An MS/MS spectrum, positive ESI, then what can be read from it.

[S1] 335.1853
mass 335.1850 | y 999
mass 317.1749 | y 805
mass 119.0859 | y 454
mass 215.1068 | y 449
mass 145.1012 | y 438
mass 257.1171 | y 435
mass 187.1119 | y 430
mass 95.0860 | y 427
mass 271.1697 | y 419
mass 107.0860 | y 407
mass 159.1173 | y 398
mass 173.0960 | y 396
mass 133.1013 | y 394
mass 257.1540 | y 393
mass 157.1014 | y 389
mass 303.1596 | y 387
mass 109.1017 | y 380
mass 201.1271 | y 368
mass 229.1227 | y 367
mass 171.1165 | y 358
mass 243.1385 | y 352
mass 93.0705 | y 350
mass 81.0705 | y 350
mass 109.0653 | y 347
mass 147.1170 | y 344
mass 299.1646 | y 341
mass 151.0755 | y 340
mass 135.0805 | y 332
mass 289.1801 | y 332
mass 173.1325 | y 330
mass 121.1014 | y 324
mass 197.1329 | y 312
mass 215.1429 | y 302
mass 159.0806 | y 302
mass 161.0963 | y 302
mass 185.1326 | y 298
Fragment formulas: 317.1749 C19H25O4+, 215.1068 C14H15O2+, 119.0859 C9H11+. The ion is C19H27O5+. (p = 1.00). Eluted at 8.1 min.

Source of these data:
Source given for the study: environmental samples
Mass spectrometer: Q Exactive
Preparation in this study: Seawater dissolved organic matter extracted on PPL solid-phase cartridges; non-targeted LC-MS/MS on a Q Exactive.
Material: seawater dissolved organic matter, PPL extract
Extract: PPL solid-phase extraction
Setting: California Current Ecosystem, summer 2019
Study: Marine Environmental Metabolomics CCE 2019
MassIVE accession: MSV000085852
